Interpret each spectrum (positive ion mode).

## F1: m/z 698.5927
144.1020: 122 (C7H14NO2+) | 162.1124: 53 (C7H16NO3+) | 236.1496: 701 (C10H22NO5+) | 442.3529: 123 (C25H48NO5+) | 456.3685: 152 (C26H50NO5+) | 460.3644: 231 (C25H50NO6+) | 474.3791: 232 (C26H52NO6+) | 698.5934: 999 (C41H80NO7+ (precursor))
Call: DGTS 31:0, C41H79NO7, [M+H]+; DGTS or DGTA betaine lipid by its class-specific fragments. It comes off at 521 s.

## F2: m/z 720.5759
85.0286: 43 (C4H5O2+) | 113.0596: 66 (C6H9O2+) | 377.2647: 49 | 391.2827: 46 (C22H40NaO4+) | 458.3838: 59 (C26H52NO5+) | 460.3982: 49 | 633.5067: 999 (C37H70NaO6+ (C4H9NO lost)) | 646.5381: 226 (C38H73NNaO5+ (C3H6O2 lost)) | 720.5754: 639 (C41H79NNaO7+ (precursor))
Call: Tentative composition C41H79NNaO7+. It comes off at 528 s.

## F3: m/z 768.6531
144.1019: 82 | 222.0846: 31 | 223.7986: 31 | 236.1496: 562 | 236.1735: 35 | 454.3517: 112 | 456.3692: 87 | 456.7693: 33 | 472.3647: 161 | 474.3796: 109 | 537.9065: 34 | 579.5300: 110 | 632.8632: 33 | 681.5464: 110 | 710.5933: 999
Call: Unknown. It comes off at 534 s.

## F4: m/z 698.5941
144.1020: 106 (C7H14NO2+) | 162.1125: 33 (C7H16NO3+) | 236.1496: 700 (C10H22NO5+) | 442.3530: 122 (C25H48NO5+) | 456.3688: 123 (C26H50NO5+) | 460.3638: 237 (C25H50NO6+) | 474.3789: 227 (C26H52NO6+) | 698.5934: 999 (C41H80NO7+ (precursor))
Call: Lipid: DGTS 31:0 (C41H79NO7, [M+H]+). It comes off at 532 s.

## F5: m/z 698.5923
144.1019: 126 (C7H14NO2+) | 162.1125: 36 (C7H16NO3+) | 211.0720: 27 | 236.1495: 679 (C10H22NO5+) | 237.1515: 29 | 253.2416: 24 | 262.9142: 24 | 327.3209: 35 | 334.0507: 37 | 442.3520: 125 (C25H48NO5+) | 446.3541: 30 | 456.3686: 114 (C26H50NO5+) | 460.3643: 210 (C25H50NO6+) | 474.3794: 215 (C26H52NO6+) | 698.5928: 999 (C41H80NO7+ (precursor))
Call: DGTS 31:0, C41H79NO7, [M+H]+; DGTS or DGTA betaine lipid by its class-specific fragments. It comes off at 513 s.

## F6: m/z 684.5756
83.0855: 26 | 85.1014: 29 (C6H13+) | 89.0600: 224 | 133.0860: 98 | 144.1021: 139 (C7H14NO2+) | 162.1123: 43 (C7H16NO3+) | 177.1125: 35 | 236.1495: 679 (C10H22NO5+) | 428.3372: 85 (C24H46NO5+) | 442.3535: 54 (C25H48NO5+) | 446.3427: 117 | 447.3896: 116 | 448.3932: 106 (C29H52O3+•) | 448.4466: 23 | 456.3677: 124 (C26H50NO5+) | 460.3604: 121 | 474.3800: 216 (C26H52NO6+) | 684.5823: 999 (C40H78NO7+ (precursor))
Call: Level 3: DGTS 30:0 | C40H77NO7 | [M+H]+. It comes off at 546 s.

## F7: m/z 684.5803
85.1010: 23 | 144.1019: 118 (C7H14NO2+) | 162.1124: 40 (C7H16NO3+) | 236.1496: 608 (C10H22NO5+) | 428.3379: 64 (C24H46NO5+) | 442.3531: 51 (C25H48NO5+) | 446.3393: 85 | 447.3900: 90 | 448.3899: 91 (C29H52O3+•) | 456.3692: 94 (C26H50NO5+) | 459.3864: 29 | 460.3549: 70 | 474.3788: 214 (C26H52NO6+) | 684.5831: 999 (C40H78NO7+ (precursor))
Call: Lipid: DGTS 30:0 (C40H77NO7, [M+H]+). It comes off at 549 s.

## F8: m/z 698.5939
144.1021: 145 (C7H14NO2+) | 162.1126: 35 (C7H16NO3+) | 236.1496: 756 (C10H22NO5+) | 442.3525: 112 (C25H48NO5+) | 456.3693: 117 (C26H50NO5+) | 460.3640: 259 (C25H50NO6+) | 474.3790: 235 (C26H52NO6+) | 698.5933: 999 (C41H80NO7+ (precursor))
Call: DGTS or DGTA betaine lipid; DGTS 31:0; C41H79NO7; [M+H]+. It comes off at 526 s.

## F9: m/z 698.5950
81.0700: 22 | 91.9059: 45 | 144.1019: 113 (C7H14NO2+) | 162.1126: 23 | 234.0344: 23 | 236.1496: 697 (C10H22NO5+) | 237.1531: 28 | 419.9867: 25 | 442.0809: 26 | 442.3558: 101 | 453.4285: 25 | 456.3705: 131 (C26H50NO5+) | 460.3633: 196 (C25H50NO6+) | 474.3784: 230 (C26H52NO6+) | 488.3974: 25 | 523.4774: 22 | 698.5939: 999 (C41H80NO7+ (precursor))
Call: Level 3: DGTS 31:0 | C41H79NO7 | [M+H]+. It comes off at 515 s.

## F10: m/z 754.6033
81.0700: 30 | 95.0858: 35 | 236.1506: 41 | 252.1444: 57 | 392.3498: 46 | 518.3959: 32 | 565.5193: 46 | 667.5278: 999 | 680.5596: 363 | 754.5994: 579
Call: No annotation. It comes off at 520 s.

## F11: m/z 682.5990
144.1020: 63 | 162.1128: 42 (C7H16NO3+) | 236.1493: 43 (C10H22NO5+) | 446.3845: 820 (C25H52NO5+) | 458.3845: 315 (C26H52NO5+) | 460.3972: 28 | 682.5987: 999 (C41H80NO6+ (precursor))
Call: Level 4: C41H80NO6+. It comes off at 537 s.

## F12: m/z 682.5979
144.1020: 61 | 162.1124: 50 (C7H16NO3+) | 236.1496: 37 (C10H22NO5+) | 446.3844: 820 (C25H52NO5+) | 458.3843: 262 (C26H52NO5+) | 460.4017: 41 (C26H54NO5+) | 682.5986: 999 (C41H80NO6+ (precursor))
Call: Level 4: C41H80NO6+. It comes off at 543 s.

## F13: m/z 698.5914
144.1023: 122 (C7H14NO2+) | 162.1131: 52 (C7H16NO3+) | 236.1495: 686 (C10H22NO5+) | 442.3547: 120 (C25H48NO5+) | 456.3670: 103 | 460.3639: 237 (C25H50NO6+) | 474.3794: 212 (C26H52NO6+) | 698.5938: 999 (C41H80NO7+ (precursor))
Call: Fragments are those of a DGTS or DGTA betaine lipid. Mass fits DGTS 31:0, C41H79NO7, as [M+H]+. It comes off at 519 s.

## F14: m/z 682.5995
144.1020: 78 | 162.1129: 59 (C7H16NO3+) | 236.1494: 54 (C10H22NO5+) | 446.3845: 735 (C25H52NO5+) | 458.3845: 454 (C26H52NO5+) | 682.5990: 999 (C41H80NO6+ (precursor))
Call: The ion is best explained as C41H80NO6+. It comes off at 526 s.

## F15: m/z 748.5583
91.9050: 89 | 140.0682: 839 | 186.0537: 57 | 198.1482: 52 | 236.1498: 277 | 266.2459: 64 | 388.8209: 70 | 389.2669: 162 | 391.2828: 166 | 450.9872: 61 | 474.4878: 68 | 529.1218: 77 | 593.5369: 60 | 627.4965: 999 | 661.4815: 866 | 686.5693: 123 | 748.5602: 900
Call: No confident match or formula. It comes off at 522 s.

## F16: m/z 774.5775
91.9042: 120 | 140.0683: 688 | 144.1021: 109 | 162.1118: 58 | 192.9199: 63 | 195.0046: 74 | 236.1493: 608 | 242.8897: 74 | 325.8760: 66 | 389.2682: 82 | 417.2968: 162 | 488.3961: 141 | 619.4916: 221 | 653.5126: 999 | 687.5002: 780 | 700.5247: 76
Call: Not annotated. It comes off at 522 s.

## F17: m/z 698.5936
144.1021: 125 (C7H14NO2+) | 162.1126: 35 (C7H16NO3+) | 236.1495: 754 (C10H22NO5+) | 442.3527: 135 (C25H48NO5+) | 456.3688: 119 (C26H50NO5+) | 460.3635: 236 (C25H50NO6+) | 474.3794: 243 (C26H52NO6+) | 488.3955: 31 (C27H54NO6+) | 698.5932: 999 (C41H80NO7+ (precursor))
Call: DGTS 31:0, C41H79NO7, [M+H]+; DGTS or DGTA betaine lipid by its class-specific fragments. It comes off at 543 s.

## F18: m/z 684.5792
144.1020: 131 (C7H14NO2+) | 162.1130: 42 (C7H16NO3+) | 219.1749: 24 | 236.1496: 743 (C10H22NO5+) | 428.3376: 87 (C24H46NO5+) | 442.3533: 55 (C25H48NO5+) | 446.3464: 150 (C24H48NO6+) | 447.3908: 33 | 448.3907: 27 | 456.3685: 130 (C26H50NO5+) | 459.3883: 23 | 460.3624: 107 (C25H50NO6+) | 474.3799: 246 (C26H52NO6+) | 684.5794: 999 (C40H78NO7+ (precursor))
Call: [M+H]+ of DGTS 30:0, C40H77NO7 (rule-based lipid annotation). It comes off at 524 s.

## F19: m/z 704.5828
549.4892: 39 | 617.5126: 999 (C39H69O5+ (C4H9NO lost)) | 630.5442: 427 (C40H72NO4+ (C3H6O2 lost)) | 704.5814: 492 (C43H78NO6+ (precursor))
Call: Precursor ion composition C43H78NO6+; no structure assigned. It comes off at 531 s.

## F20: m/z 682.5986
144.1021: 58 | 162.1129: 54 (C7H16NO3+) | 236.1499: 44 (C10H22NO5+) | 446.3845: 727 (C25H52NO5+) | 458.3846: 341 (C26H52NO5+) | 682.5987: 999 (C41H80NO6+ (precursor))
Call: Formula only (level 4): ion C41H80NO6+; adduct uncertain. It comes off at 532 s.

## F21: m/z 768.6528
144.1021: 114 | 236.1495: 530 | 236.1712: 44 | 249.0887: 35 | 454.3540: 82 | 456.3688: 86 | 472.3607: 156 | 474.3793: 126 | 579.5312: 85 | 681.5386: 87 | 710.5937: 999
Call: Not annotated. It comes off at 517 s.

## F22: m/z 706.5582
85.0285: 32 | 91.9045: 34 | 113.0601: 69 (C6H9O2+) | 115.0865: 52 | 363.2497: 40 (C20H36NaO4+) | 391.2839: 38 | 512.4950: 68 | 618.5146: 38 | 619.4921: 999 | 632.5235: 268 | 706.5611: 559 (C40H77NNaO7+ (precursor))
Call: Tentative composition C40H77NNaO7+. It comes off at 524 s.

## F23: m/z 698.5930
144.1021: 109 (C7H14NO2+) | 162.1124: 32 (C7H16NO3+) | 236.1496: 707 (C10H22NO5+) | 442.3526: 126 (C25H48NO5+) | 456.3686: 122 (C26H50NO5+) | 460.3634: 227 (C25H50NO6+) | 474.3794: 209 (C26H52NO6+) | 698.5936: 999 (C41H80NO7+ (precursor))
Call: DGTS 31:0, C41H79NO7, [M+H]+; DGTS or DGTA betaine lipid by its class-specific fragments. It comes off at 537 s.

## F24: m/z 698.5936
144.1020: 120 (C7H14NO2+) | 162.1127: 35 (C7H16NO3+) | 236.1495: 731 (C10H22NO5+) | 442.3530: 115 (C25H48NO5+) | 456.3688: 130 (C26H50NO5+) | 460.3632: 214 (C25H50NO6+) | 474.3791: 245 (C26H52NO6+) | 488.3937: 40 (C27H54NO6+) | 698.5932: 999 (C41H80NO7+ (precursor))
Call: Level 3: DGTS 31:0 | C41H79NO7 | [M+H]+. Sum composition; the individual chains are not resolved. It comes off at 549 s.

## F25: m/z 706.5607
113.0616: 64 | 363.2516: 52 (C20H36NaO4+) | 391.2828: 40 (C22H40NaO4+) | 619.4919: 999 | 632.5242: 206 | 706.5596: 501 (C40H77NNaO7+ (precursor))
Call: Tentative composition C40H77NNaO7+. It comes off at 521 s.

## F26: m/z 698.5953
144.1021: 147 (C7H14NO2+) | 162.1127: 38 (C7H16NO3+) | 236.1496: 717 (C10H22NO5+) | 442.3533: 146 (C25H48NO5+) | 456.3685: 114 (C26H50NO5+) | 460.3640: 235 (C25H50NO6+) | 474.3793: 235 (C26H52NO6+) | 698.5931: 999 (C41H80NO7+ (precursor))
Call: DGTS or DGTA betaine lipid; DGTS 31:0; C41H79NO7; [M+H]+. It comes off at 521 s.

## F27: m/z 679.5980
83.0857: 53 (C6H11+) | 95.0855: 37 | 97.1011: 67 (C7H13+) | 109.1013: 61 (C8H13+) | 115.0866: 999 (C5H11N2O+) | 116.0705: 145 (C5H10NO2+) | 129.1020: 38 | 265.2530: 57 (C18H33O+) | 361.3216: 61 (C23H41N2O+) | 379.3325: 329 (C23H43N2O2+) | 380.3151: 77 (C23H42NO3+) | 397.3438: 211 (C23H45N2O3+) | 505.5818: 37 | 524.4753: 108 | 577.0212: 38 | 592.5001: 224 | 605.5303: 50 | 679.5997: 354 (C41H79N2O5+ (precursor))
Call: Likely formula C41H78N2O5 ([M+H]+, ion C41H79N2O5+). Class: Carboxylic acids and derivatives. (p = 0.94). It comes off at 515 s.
Ranked candidates for C41H78N2O5 [M+H]+: CCCCCCCCC=CCCCCCCCC(=O)OC(CCCCCCCCCCCCCCC)CC(=O)NC(CCCN)C(=O)O (in silico): 0.10; CCCCCCCCC=CCCCCCCCC(=O)OC(CCCCCCCCC)CCCCCCCC(=O)NC(CCCN)C(=O)O: 0.10; none of these: 0.80

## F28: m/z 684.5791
144.1021: 137 (C7H14NO2+) | 162.1127: 37 (C7H16NO3+) | 236.1495: 774 (C10H22NO5+) | 428.3370: 96 (C24H46NO5+) | 442.3543: 61 (C25H48NO5+) | 446.3474: 144 (C24H48NO6+) | 447.3878: 24 | 456.3685: 125 (C26H50NO5+) | 460.3610: 108 | 474.3792: 255 (C26H52NO6+) | 684.5789: 999 (C40H78NO7+ (precursor))
Call: DGTS or DGTA betaine lipid; DGTS 30:0; C40H77NO7; [M+H]+. It comes off at 516 s.

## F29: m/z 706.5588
85.0284: 43 (C4H5O2+) | 113.0596: 64 (C6H9O2+) | 115.0865: 52 | 363.2506: 51 (C20H36NaO4+) | 391.2809: 37 | 619.4916: 999 | 632.5246: 231 | 706.5584: 527 (C40H77NNaO7+ (precursor))
Call: Tentative composition C40H77NNaO7+. It comes off at 514 s.

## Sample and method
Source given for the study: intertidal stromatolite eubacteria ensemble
Instrument: Q Exactive
Preparation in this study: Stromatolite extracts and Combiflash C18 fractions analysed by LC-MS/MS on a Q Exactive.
Setting: intertidal pool
Project: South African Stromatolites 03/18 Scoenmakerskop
